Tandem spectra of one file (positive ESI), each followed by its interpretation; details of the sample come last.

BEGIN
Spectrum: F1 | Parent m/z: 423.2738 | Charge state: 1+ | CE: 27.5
67.0550: 100.0 [C5H7+] | 81.0705: 80.1 [C6H9+] | 93.0704: 56.6 [C7H9+] | 109.1014: 55.9 [C8H13+] | 95.0859: 53.6 [C7H11+] |
79.0548: 49.2 [C6H7+] | 105.0702: 42.3 [C8H9+] | 91.0547: 39.8 [C7H7+] | 107.0859: 38.9 [C8H11+] | 119.0857: 35.0 [C9H11+]
END
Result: Composition C24H39O6+; not identified further. Confidence 0.99.

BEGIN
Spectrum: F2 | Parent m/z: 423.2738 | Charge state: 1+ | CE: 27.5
67.0550: 100.0 [C5H7+] | 179.1430: 65.1 [C12H19O+] | 109.1015: 53.8 [C8H13+] | 81.0705: 48.9 [C6H9+] | 93.0703: 28.5 [C7H9+] |
331.2627: 24.9 | 423.2682: 24.2 | 79.0549: 23.5 [C6H7+] | 95.0860: 20.3 [C7H11+] | 123.0806: 19.2 [C8H11O+]
END
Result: Composition C24H39O6+; not identified further. Confidence 0.98.

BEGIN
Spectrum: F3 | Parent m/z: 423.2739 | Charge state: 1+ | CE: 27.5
81.0706: 100.0 [C6H9+] | 67.0550: 84.5 [C5H7+] | 93.0705: 81.6 [C7H9+] | 95.0860: 69.0 [C7H11+] | 91.0548: 62.8 [C7H7+] |
79.0549: 60.7 [C6H7+] | 81.0342: 53.0 [C5H5O+] | 105.0701: 50.8 [C8H9+] | 107.0858: 47.0 [C8H11+] | 133.1012: 43.3 [C10H13+]
END
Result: Composition C24H39O6+; not identified further. Confidence 0.99.

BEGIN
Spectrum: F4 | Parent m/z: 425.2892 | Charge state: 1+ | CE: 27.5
67.0550: 100.0 [C5H7+] | 81.0704: 92.6 [C6H9+] | 97.0288: 91.6 [C5H5O2+] | 95.0860: 64.5 [C7H11+] | 99.0444: 44.1 [C5H7O2+] |
93.0703: 29.2 [C7H9+] | 127.0390: 28.8 [C6H7O3+] | 109.1014: 28.3 [C8H13+] | 263.2366: 27.9 [C18H31O+] | 79.0549: 27.1 [C6H7+]
END
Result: Composition C24H41O6+; not identified further. Confidence 1.00.

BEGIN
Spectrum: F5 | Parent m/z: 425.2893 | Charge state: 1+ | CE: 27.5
97.0289: 100.0 [C5H5O2+] | 81.0704: 93.0 [C6H9+] | 67.0550: 83.7 [C5H7+] | 95.0860: 59.7 [C7H11+] | 99.0444: 48.9 [C5H7O2+] |
109.1016: 29.6 [C8H13+] | 263.2368: 28.6 [C18H31O+] | 127.0390: 27.8 [C6H7O3+] | 69.0705: 26.3 [C5H9+] | 79.0548: 25.8 [C6H7+]
END
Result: Composition C24H41O6+; not identified further. Confidence 1.00.

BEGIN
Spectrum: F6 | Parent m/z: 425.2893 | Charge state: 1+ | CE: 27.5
67.0550: 100.0 [C5H7+] | 81.0705: 97.0 [C6H9+] | 127.0390: 90.7 [C6H7O3+] | 95.0860: 77.0 [C7H11+] | 99.0444: 72.3 [C5H7O2+] |
97.0288: 70.5 [C5H5O2+] | 69.0342: 40.8 [C4H5O+] | 81.0341: 40.0 [C5H5O+] | 109.0286: 33.4 [C6H5O2+] | 79.0549: 32.8 [C6H7+]
END
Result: Composition C24H41O6+; not identified further. Confidence 1.00.

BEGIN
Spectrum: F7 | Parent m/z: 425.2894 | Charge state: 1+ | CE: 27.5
81.0704: 100.0 [C6H9+] | 67.0550: 92.8 [C5H7+] | 95.0858: 79.0 [C7H11+] | 93.0703: 66.0 [C7H9+] | 81.0341: 45.7 [C5H5O+] |
79.0549: 43.2 [C6H7+] | 69.0342: 42.6 [C4H5O+] | 107.0860: 35.1 [C8H11+] | 91.0547: 32.1 [C7H7+] | 109.1014: 30.8 [C8H13+]
END
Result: Composition C24H41O6+; not identified further. Confidence 1.00.

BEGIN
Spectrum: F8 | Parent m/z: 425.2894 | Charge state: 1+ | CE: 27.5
81.0705: 100.0 [C6H9+] | 67.0550: 89.5 [C5H7+] | 95.0859: 74.3 [C7H11+] | 79.0549: 51.4 [C6H7+] | 93.0703: 51.0 [C7H9+] |
81.0341: 44.9 [C5H5O+] | 69.0706: 39.7 [C5H9+] | 105.0704: 38.0 [C8H9+] | 91.0548: 37.2 [C7H7+] | 389.2674: 36.4
END
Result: Composition C24H41O6+; not identified further. Confidence 1.00.

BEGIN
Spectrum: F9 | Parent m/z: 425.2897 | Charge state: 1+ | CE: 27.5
81.0705: 100.0 [C6H9+] | 67.0550: 91.1 [C5H7+] | 95.0861: 61.4 [C7H11+] | 93.0703: 57.5 [C7H9+] | 81.0342: 51.4 [C5H5O+] |
79.0549: 41.2 [C6H7+] | 55.0550: 39.9 [C4H7+] | 91.0546: 39.4 [C7H7+] | 105.0703: 35.4 [C8H9+] | 69.0342: 32.6 [C4H5O+]
END
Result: Composition C24H41O6+; not identified further. Confidence 1.00.

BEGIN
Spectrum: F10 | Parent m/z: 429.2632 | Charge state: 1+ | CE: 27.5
163.1117: 100.0 [C11H15O+] | 121.1014: 71.4 [C9H13+] | 135.1169: 53.4 [C10H15+] | 145.1011: 45.3 [C11H13+] | 107.0858: 41.0 [C8H11+] |
93.0703: 40.8 [C7H9+] | 411.2525: 38.2 | 105.0702: 29.3 [C8H9+] | 393.2422: 29.0 [C26H33O3+] | 69.0706: 26.4 [C5H9+]
END
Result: Composition C26H37O5+; not identified further. Confidence 0.99.

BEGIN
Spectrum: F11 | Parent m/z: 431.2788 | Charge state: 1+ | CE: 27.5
223.0964: 100.0 [C12H15O4+] | 165.0546: 82.4 [C9H9O3+] | 205.0859: 76.0 [C12H13O3+] | 221.1172: 45.0 [C13H17O3+] | 287.1640: 34.0 [C18H23O3+] |
123.1170: 31.3 [C9H15+] | 345.2056: 30.7 | 69.0706: 21.5 [C5H9+] | 177.0908: 16.3 [C11H13O2+] | 135.1167: 10.5 [C10H15+]
END
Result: Composition C26H39O5+; not identified further. Confidence 0.99.

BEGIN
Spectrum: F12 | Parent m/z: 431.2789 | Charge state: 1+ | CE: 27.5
223.0963: 100.0 [C12H15O4+] | 205.0861: 71.6 [C12H13O3+] | 165.0546: 50.7 [C9H9O3+] | 287.1641: 47.9 [C18H23O3+] | 345.2058: 34.1 [C21H29O4+] |
69.0706: 18.2 [C5H9+] | 177.0903: 16.3 | 93.0703: 12.2 [C7H9+] | 135.1166: 11.8 [C10H15+] | 107.0861: 11.7 [C8H11+]
END
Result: C26H39O5+; most likely C26H38O5 as [M+H]+. No structure assigned. Confidence 0.92.
Chance of each structure for C26H38O5 [M+H]+: CC(C)=CCC1(C)C(=O)C(C(=O)C(C)C)=C(O)C2=C1OC(C)(C)C1CCC(C)(O)C1C2 20%; C=C(C)C1CCC(C)(O)C1CC1=C(O)C(C)(CC=C(C)C)C(=O)C(C(=O)C(C)C)=C1O 13%; C=C(C)C1CC(CC2=C(O)C(C)(CC=C(C)C)C(=O)C(C(=O)C(C)C)=C2O)C(C)(O)C1 4%; CCC(C)C(=O)C1C(=O)C2(CC=C(C)C)CC3C(CC(C(C)(C)O)C3(C)C)(C1=O)C2=O 3%; something else 60%

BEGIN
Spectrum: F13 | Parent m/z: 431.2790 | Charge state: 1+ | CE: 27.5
165.0546: 100.0 [C9H9O3+] | 223.0965: 68.2 [C12H15O4+] | 345.2055: 58.5 | 287.1642: 57.7 [C18H23O3+] | 221.1171: 50.2 [C13H17O3+] |
205.0858: 49.8 [C12H13O3+] | 69.0706: 27.2 [C5H9+] | 69.9201: 25.7 | 123.1169: 23.4 [C9H15+] | 177.0911: 18.4 [C11H13O2+]
END
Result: C26H39O5+; most likely C26H38O5 as [M+H]+. No structure assigned. Confidence 0.91.
Chance of each structure for C26H38O5 [M+H]+: CC(C)=CCC1(C)C(=O)C(C(=O)C(C)C)=C(O)C2=C1OC(C)(C)C1CCC(C)(O)C1C2 20%; C=C(C)C1CCC(C)(O)C1CC1=C(O)C(C)(CC=C(C)C)C(=O)C(C(=O)C(C)C)=C1O 13%; C=C(C)C1CC(CC2=C(O)C(C)(CC=C(C)C)C(=O)C(C(=O)C(C)C)=C2O)C(C)(O)C1 4%; CCC(C)C(=O)C1C(=O)C2(CC=C(C)C)CC3C(CC(C(C)(C)O)C3(C)C)(C1=O)C2=O 3%; something else 60%

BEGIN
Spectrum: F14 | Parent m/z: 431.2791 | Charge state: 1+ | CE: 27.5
345.2060: 100.0 [C21H29O4+] | 287.1638: 77.0 [C18H23O3+] | 205.0859: 40.1 [C12H13O3+] | 223.0964: 31.5 [C12H15O4+] | 179.0704: 30.2 [C10H11O3+] |
69.0706: 27.3 [C5H9+] | 237.1119: 23.9 [C13H17O4+] | 219.1015: 21.3 [C13H15O3+] | 165.0546: 20.0 [C9H9O3+] | 135.1170: 15.9 [C10H15+]
END
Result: C26H39O5+; most likely C26H38O5 as [M+H]+. No structure assigned. Confidence 0.96.

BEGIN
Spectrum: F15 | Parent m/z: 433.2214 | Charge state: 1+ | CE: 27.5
433.2213: 100.0 [C24H33O7+ (precursor)] | 81.0704: 81.7 [C6H9+] | 105.0702: 70.5 [C8H9+] | 91.0547: 69.5 [C7H7+] | 67.0550: 59.1 [C5H7+] |
403.1024: 50.8 | 415.2110: 50.3 | 79.0549: 50.0 [C6H7+] | 397.2007: 50.0 [C24H29O5+] | 55.0550: 47.3 [C4H7+]
END
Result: Composition C24H33O7+; not identified further. Confidence 1.00.

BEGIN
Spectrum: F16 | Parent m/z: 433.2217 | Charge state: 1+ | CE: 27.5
81.0705: 100.0 [C6H9+] | 433.2222: 81.9 [C24H33O7+ (precursor)] | 91.0547: 62.0 [C7H7+] | 79.0549: 55.6 [C6H7+] | 67.0550: 52.3 [C5H7+] |
105.0701: 50.1 [C8H9+] | 415.2116: 49.2 [C24H31O6+] | 55.0551: 47.4 [C4H7+] | 93.0704: 42.5 [C7H9+] | 95.0861: 37.0 [C7H11+]
END
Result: Composition C24H33O7+; not identified further. Confidence 1.00.

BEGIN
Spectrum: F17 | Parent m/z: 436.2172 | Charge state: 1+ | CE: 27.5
107.0858: 100.0 [C8H11+] | 70.0658: 85.5 | 137.0595: 73.8 [C8H9O2+] | 93.0704: 68.3 [C7H9+] | 135.1167: 55.3 [C10H15+] |
86.0969: 48.3 | 147.0441: 46.1 [C9H7O2+] | 85.0291: 45.9 [C4H5O2+] | 105.0187: 45.3 [C3H5O4+] | 127.0390: 44.2 [C6H7O3+]
END
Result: Composition C19H34NO10+; not identified further. Class: Prenol lipids. Confidence 0.99.

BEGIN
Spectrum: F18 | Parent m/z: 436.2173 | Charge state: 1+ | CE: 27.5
153.1273: 100.0 [C10H17O+] | 135.1169: 19.8 [C10H15+] | 81.0705: 17.9 [C6H9+] | 93.0704: 12.8 [C7H9+] | 71.0499: 12.7 [C4H7O+] |
107.0857: 9.2 [C8H11+] | 79.0549: 5.5 [C6H7+]
END
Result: C19H34NO10+; most likely C19H30O10 as [M+NH4]+. No structure assigned. Confidence 1.00.

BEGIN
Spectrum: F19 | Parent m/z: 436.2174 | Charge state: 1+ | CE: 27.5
333.1330: 100.0 [C18H21O6+] | 351.1438: 28.3 [C18H23O7+] | 91.0546: 13.1 [C7H7+] | 81.0704: 12.8 [C6H9+] | 315.1233: 12.4 |
79.0549: 10.7 [C6H7+] | 67.0549: 9.7 [C5H7+] | 93.0704: 9.2 [C7H9+] | 105.0703: 8.8 [C8H9+] | 95.0861: 8.5 [C7H11+]
END
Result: C19H34NO10+; most likely C19H30O10 as [M+NH4]+. No structure assigned. Confidence 0.96.

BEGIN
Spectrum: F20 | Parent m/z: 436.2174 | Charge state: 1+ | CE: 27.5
333.1330: 100.0 [C18H21O6+] | 351.1439: 26.6 [C18H23O7+] | 315.1220: 15.0 | 81.0706: 6.6 [C6H9+] | 287.1274: 6.4 [C17H19O4+] |
91.0546: 6.0 [C7H7+] | 79.0549: 5.7 [C6H7+] | 221.0443: 5.5 [C11H9O5+] | 67.0549: 5.4 [C5H7+] | 93.0705: 4.6 [C7H9+]
END
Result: C19H34NO10+; most likely C19H30O10 as [M+NH4]+. No structure assigned. Confidence 0.98.

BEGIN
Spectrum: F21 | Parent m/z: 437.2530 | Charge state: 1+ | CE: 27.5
81.0705: 100.0 [C6H9+] | 275.2003: 67.5 [C18H27O2+] | 91.0547: 49.5 [C7H7+] | 79.0549: 46.2 [C6H7+] | 81.0341: 41.6 [C5H5O+] |
67.0550: 39.5 [C5H7+] | 109.0651: 35.4 [C7H9O+] | 105.0702: 35.1 [C8H9+] | 93.0703: 32.3 [C7H9+] | 95.0859: 28.3 [C7H11+]
END
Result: Composition C24H37O7+; not identified further. Confidence 0.93.

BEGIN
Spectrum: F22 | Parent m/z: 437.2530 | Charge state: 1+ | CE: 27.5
275.2002: 100.0 [C18H27O2+] | 85.0289: 24.7 [C4H5O2+] | 81.0705: 22.7 [C6H9+] | 93.0703: 20.4 [C7H9+] | 127.0389: 20.4 [C6H7O3+] |
105.0701: 20.3 [C8H9+] | 437.2491: 18.3 [C24H37O7+ (precursor)] | 91.0546: 18.0 [C7H7+] | 67.0549: 17.5 [C5H7+] | 95.0860: 16.5 [C7H11+]
END
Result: Composition C24H37O7+; not identified further. Confidence 0.93.

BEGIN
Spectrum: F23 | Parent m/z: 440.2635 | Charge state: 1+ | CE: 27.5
84.0449: 100.0 [C4H6NO+] | 130.0499: 74.5 [C5H8NO3+] | 275.2003: 19.2 [C18H27O2+] | 81.0705: 17.3 [C6H9+] | 440.2643: 13.5 [C23H38NO7+ (precursor)] |
102.0553: 7.3 [C4H8NO2+] | 67.0549: 7.1 [C5H7+] | 148.0602: 6.5 [C5H10NO4+] | 293.2106: 6.2 | 91.0547: 6.0 [C7H7+]
END
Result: Composition C23H38NO7+; not identified further. Class: Carboxylic acids and derivatives. Confidence 0.98.

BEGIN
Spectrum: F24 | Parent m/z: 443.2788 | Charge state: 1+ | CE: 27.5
163.1117: 100.0 [C11H15O+] | 121.1014: 82.6 [C9H13+] | 57.0707: 69.6 [C4H9+] | 135.1167: 60.2 [C10H15+] | 145.1009: 52.5 [C11H13+] |
93.0703: 46.8 [C7H9+] | 425.2689: 41.4 [C27H37O4+] | 107.0859: 36.9 [C8H11+] | 407.2581: 30.8 [C27H35O3+] | 105.0704: 27.7 [C8H9+]
END
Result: Composition C27H39O5+; not identified further. Confidence 0.98.
Chance of each structure for C27H38O5 [M+H]+: CCC(C)C(=O)C1=C2OC3(C)CC2(CC2C3CCC2(C)O)C(=O)C(C)(CC=C(C)C)C1=O 10%; CCC(C)C(=O)C12C(=O)C3=C(OC(C)(C)C=C3)C(C)(CC(C(O)C=C(C)C)C1(C)C)C2=O (in silico) 5%; CCC(C)C(=O)C1=C(O)C2(CC3=C(C)CCC3C(C)(O)C2)C(=O)C(C)(CC=C(C)C)C1=O (in silico) 3%; something else 82%

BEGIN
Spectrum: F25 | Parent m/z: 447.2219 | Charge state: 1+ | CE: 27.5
147.1167: 100.0 [C11H15+] | 81.0705: 94.3 [C6H9+] | 165.1273: 58.1 [C11H17O+] | 109.0287: 56.1 [C6H5O2+] | 81.0341: 54.5 [C5H5O+] |
105.0702: 48.0 [C8H9+] | 67.0550: 38.4 [C5H7+] | 119.0856: 37.9 [C9H11+] | 91.0546: 37.7 [C7H7+] | 229.1432: 32.4 [C12H21O4+]
END
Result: Composition C21H35O10+; not identified further. Confidence 0.99.

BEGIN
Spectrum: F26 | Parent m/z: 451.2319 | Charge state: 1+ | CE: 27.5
81.0705: 100.0 [C6H9+] | 433.2215: 82.7 | 55.0550: 78.9 [C4H7+] | 79.0548: 67.3 [C6H7+] | 83.0862: 64.6 [C6H11+] |
91.0547: 60.8 [C7H7+] | 389.2320: 60.3 [C23H33O5+] | 67.0549: 57.7 [C5H7+] | 105.0702: 50.7 [C8H9+] | 93.0703: 48.3 [C7H9+]
END
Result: Composition C24H35O8+; not identified further. Confidence 0.97.

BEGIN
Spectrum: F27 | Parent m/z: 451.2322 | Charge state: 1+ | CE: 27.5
325.1281: 100.0 [C16H21O7+] | 243.1015: 36.2 [C15H15O3+] | 307.1174: 27.1 [C16H19O6+] | 55.0550: 25.0 [C4H7+] | 93.0703: 22.6 [C7H9+] |
79.0548: 22.5 [C6H7+] | 91.0547: 22.0 [C7H7+] | 433.2226: 21.2 [C24H33O7+] | 261.1121: 20.3 [C15H17O4+] | 67.0550: 20.1 [C5H7+]
END
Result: Tentative composition C24H35O8+. Confidence 0.53.

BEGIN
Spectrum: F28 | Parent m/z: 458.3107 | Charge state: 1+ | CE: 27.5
127.0390: 100.0 [C6H7O3+] | 99.0444: 72.6 [C5H7O2+] | 81.0705: 66.4 [C6H9+] | 67.0549: 64.7 [C5H7+] | 81.0341: 54.3 [C5H5O+] |
95.0860: 51.1 [C7H11+] | 93.0704: 50.7 [C7H9+] | 97.0288: 45.5 [C5H5O2+] | 69.0342: 44.9 [C4H5O+] | 79.0548: 43.9 [C6H7+]
END
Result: C24H44NO7+; most likely C24H40O7 as [M+NH4]+. No structure assigned. Confidence 0.99.

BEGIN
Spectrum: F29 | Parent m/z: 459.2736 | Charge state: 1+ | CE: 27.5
215.1429: 100.0 [C15H19O+] | 459.2737: 87.6 [C27H39O6+ (precursor)] | 55.0550: 73.4 [C4H7+] | 67.0550: 70.8 [C5H7+] | 81.0704: 63.9 [C6H9+] |
165.0910: 62.7 [C10H13O2+] | 91.0547: 61.9 [C7H7+] | 79.0548: 61.8 [C6H7+] | 117.0700: 60.9 [C9H9+] | 441.2634: 60.4 [C27H37O5+]
END
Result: Composition C27H39O6+; not identified further. Confidence 0.95.

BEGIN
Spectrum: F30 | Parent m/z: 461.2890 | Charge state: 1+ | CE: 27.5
91.0547: 100.0 [C7H7+] | 461.2905: 99.4 [C27H41O6+ (precursor)] | 369.2422: 97.7 [C24H33O3+] | 67.0549: 94.3 [C5H7+] | 443.2794: 88.5 [C27H39O5+] |
79.0548: 88.3 [C6H7+] | 105.0702: 84.9 [C8H9+] | 81.0705: 82.7 [C6H9+] | 93.0704: 80.5 [C7H9+] | 131.0855: 80.4 [C10H11+]
END
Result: Composition C27H41O6+; not identified further. Confidence 0.99.

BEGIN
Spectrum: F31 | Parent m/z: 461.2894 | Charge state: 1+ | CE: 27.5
91.0547: 100.0 [C7H7+] | 67.0550: 82.7 [C5H7+] | 461.2901: 79.5 [C27H41O6+ (precursor)] | 79.0549: 78.9 [C6H7+] | 105.0702: 78.2 [C8H9+] |
81.0705: 76.1 [C6H9+] | 369.2422: 74.6 [C24H33O3+] | 443.2795: 69.3 [C27H39O5+] | 131.0855: 65.4 [C10H11+] | 93.0704: 60.2 [C7H9+]
END
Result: Composition C27H41O6+; not identified further. Confidence 0.99.

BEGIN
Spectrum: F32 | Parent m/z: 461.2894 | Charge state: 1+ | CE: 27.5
461.2896: 100.0 [C27H41O6+ (precursor)] | 67.0550: 57.9 [C5H7+] | 81.0705: 57.7 [C6H9+] | 79.0549: 51.9 [C6H7+] | 369.2422: 51.4 [C24H33O3+] |
95.0496: 50.8 [C6H7O+] | 93.0704: 50.3 [C7H9+] | 91.0547: 46.8 [C7H7+] | 443.2791: 45.8 [C27H39O5+] | 105.0701: 43.7 [C8H9+]
END
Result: Composition C27H41O6+; not identified further. Confidence 0.97.

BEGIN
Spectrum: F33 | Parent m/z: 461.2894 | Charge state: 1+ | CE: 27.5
91.0547: 100.0 [C7H7+] | 369.2421: 97.4 [C24H33O3+] | 461.2896: 94.9 [C27H41O6+ (precursor)] | 67.0550: 91.1 [C5H7+] | 443.2792: 90.3 [C27H39O5+] |
105.0702: 73.9 [C8H9+] | 79.0549: 73.8 [C6H7+] | 81.0705: 73.6 [C6H9+] | 131.0855: 72.8 [C10H11+] | 93.0704: 64.8 [C7H9+]
END
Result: Composition C27H41O6+; not identified further. Confidence 0.99.

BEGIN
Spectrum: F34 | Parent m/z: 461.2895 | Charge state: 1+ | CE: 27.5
461.2899: 100.0 [C27H41O6+ (precursor)] | 81.0705: 60.4 [C6H9+] | 67.0550: 56.9 [C5H7+] | 79.0549: 54.9 [C6H7+] | 369.2422: 53.1 [C24H33O3+] |
95.0496: 49.6 [C6H7O+] | 105.0702: 47.6 [C8H9+] | 93.0704: 46.6 [C7H9+] | 91.0547: 46.4 [C7H7+] | 443.2794: 45.2 [C27H39O5+]
END
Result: Composition C27H41O6+; not identified further. Confidence 0.97.

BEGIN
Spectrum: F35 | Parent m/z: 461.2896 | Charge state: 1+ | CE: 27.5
91.0547: 100.0 [C7H7+] | 67.0550: 87.4 [C5H7+] | 81.0705: 84.1 [C6H9+] | 443.2796: 82.7 [C27H39O5+] | 131.0855: 78.0 [C10H11+] |
461.2903: 76.6 [C27H41O6+ (precursor)] | 105.0702: 75.3 [C8H9+] | 93.0704: 69.9 [C7H9+] | 129.0700: 68.9 [C10H9+] | 369.2423: 68.8 [C24H33O3+]
END
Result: Composition C27H41O6+; not identified further. Confidence 0.99.

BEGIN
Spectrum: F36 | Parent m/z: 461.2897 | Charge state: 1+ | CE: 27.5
461.2895: 100.0 [C27H41O6+ (precursor)] | 79.0549: 59.8 [C6H7+] | 81.0705: 56.2 [C6H9+] | 67.0550: 56.1 [C5H7+] | 95.0496: 49.0 [C6H7O+] |
369.2425: 48.9 [C24H33O3+] | 91.0547: 47.8 [C7H7+] | 93.0704: 45.7 [C7H9+] | 443.2797: 43.5 [C27H39O5+] | 105.0702: 40.5 [C8H9+]
END
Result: Composition C27H41O6+; not identified further. Confidence 0.97.

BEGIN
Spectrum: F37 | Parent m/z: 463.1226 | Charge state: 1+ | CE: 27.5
299.0548: 100.0 [C16H11O6+] | 395.0758: 63.4 [C21H15O8+] | 315.0497: 47.3 [C16H11O7+] | 413.0866: 46.8 [C21H17O9+] | 367.0807: 34.7 |
339.0863: 27.9 [C19H15O6+] | 329.0651: 20.3 | 311.0553: 17.2 [C17H11O6+] | 287.0543: 16.1 | 165.0184: 15.1 [C8H5O4+]
END
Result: Composition C22H23O11+; not identified further. Confidence 1.00.

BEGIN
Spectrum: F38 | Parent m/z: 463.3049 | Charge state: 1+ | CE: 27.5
91.0547: 100.0 [C7H7+] | 445.2946: 91.9 [C27H41O5+] | 105.0702: 82.3 [C8H9+] | 67.0550: 79.8 [C5H7+] | 81.0705: 77.9 [C6H9+] |
93.0704: 68.6 [C7H9+] | 389.2685: 65.2 [C24H37O4+] | 131.0856: 63.0 [C10H11+] | 371.2579: 61.9 [C24H35O3+] | 79.0548: 60.3 [C6H7+]
END
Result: Composition C27H43O6+; not identified further. Confidence 0.93.

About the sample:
Species named by the depositors: Passiflora edulis
Instrument: Q Exactive
Title: Reference metabolome of Passiflora edulis, several tissues, redundant spectra removed
